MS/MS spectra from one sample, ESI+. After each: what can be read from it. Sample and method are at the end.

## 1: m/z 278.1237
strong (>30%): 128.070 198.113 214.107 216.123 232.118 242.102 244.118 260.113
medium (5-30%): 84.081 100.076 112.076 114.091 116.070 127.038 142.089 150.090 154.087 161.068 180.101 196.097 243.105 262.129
Likely formula C11H19NO7 ([M+H]+, ion C11H20NO7+). Likely class: Carboxylic acids and derivatives. It comes off at 0.3 min.
Assigned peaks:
m/z 84.081 C5H10N+ loss of C6H10O7
m/z 100.076 C5H10NO+ loss of C6H10O6
m/z 112.076 C6H10NO+ loss of C5H10O6
m/z 114.091 C6H12NO+ loss of C5H8O6
m/z 116.070 C5H10NO2+ loss of C6H10O5
m/z 128.070 C6H10NO2+ loss of C5H10O5
m/z 154.087 C8H12NO2+ loss of C3H8O5
m/z 180.101 C10H14NO2+ loss of CH6O5
m/z 196.097 C10H14NO3+ loss of CH6O4
m/z 198.113 C10H16NO3+ loss of CH4O4
m/z 214.107 C10H16NO4+ loss of CH2O2 + H2O
m/z 216.123 C10H18NO4+ loss of CH2O3
m/z 232.118 C10H18NO5+ loss of CH2O2
m/z 242.102 C11H16NO5+ loss of 2 H2O
m/z 260.113 C11H18NO6+ loss of H2O
Candidates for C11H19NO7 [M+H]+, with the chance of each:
O=C(CN1CCCC1C(=O)O)C(O)C(O)C(O)CO (0.25)
O=C(O)C1CCCN1CC1(O)OCC(O)C(O)C1O (0.12)
N-(1-Deoxy-1-fructosyl)proline, O=C(O)C1CCCN1CC1(O)OC(CO)C(O)C1O (0.07)
O=C(O)C1CCCN1C1C(O)OC(CO)C(O)C1O (0.05)
other (0.51)

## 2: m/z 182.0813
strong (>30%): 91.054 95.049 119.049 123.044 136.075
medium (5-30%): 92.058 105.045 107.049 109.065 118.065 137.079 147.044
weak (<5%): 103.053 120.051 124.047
[M+H]+, C9H11NO3, c1cc(O)ccc1CC(N)C(=O)O, Tyrosine [level 2]. It comes off at 0.3 min.
Assigned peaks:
m/z 91.054 C7H7+ benzyl/tropylium
m/z 95.049 C6H7O+ loss of C3H5NO2
m/z 103.053 C8H7+ loss of CH5NO3
m/z 107.049 C7H7O+ hydroxybenzyl
m/z 109.065 C7H9O+ loss of C2H3NO2
m/z 118.065 C8H8N+ loss of CH2O2 + H2O
m/z 119.049 C8H7O+ loss of CH5NO2
m/z 123.044 C7H7O2+ loss of C2H5NO
m/z 136.075 C8H10NO+ tyrosine immonium
m/z 147.044 C9H7O2+ loss of H2O + NH3

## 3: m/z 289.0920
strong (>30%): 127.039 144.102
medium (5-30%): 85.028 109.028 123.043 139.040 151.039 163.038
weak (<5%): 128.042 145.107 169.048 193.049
Ion formula C12H17O8+; adduct and structure open. Likely class: Organooxygen compounds. It comes off at 0.3 min.
Assigned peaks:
m/z 85.028 C4H5O2+
m/z 109.028 C6H5O2+ loss of C6H12O6
m/z 123.043 C7H7O2+ loss of C5H10O6
m/z 127.039 C6H7O3+ loss of C6H10O5
m/z 139.040 C7H7O3+ loss of C5H10O5
m/z 151.039 C8H7O3+ loss of C4H10O5
m/z 163.038 C9H7O3+ loss of C3H10O5
m/z 169.048 C8H9O4+ loss of C4H8O4
m/z 193.049 C10H9O4+ loss of C2H8O4

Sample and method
Source given for the study: food metagenome
MS platform: maXis
Extract: ethanol
Method: dilution 1x
Dataset: GFOP - Food - Plate16 fruit/veg
Repository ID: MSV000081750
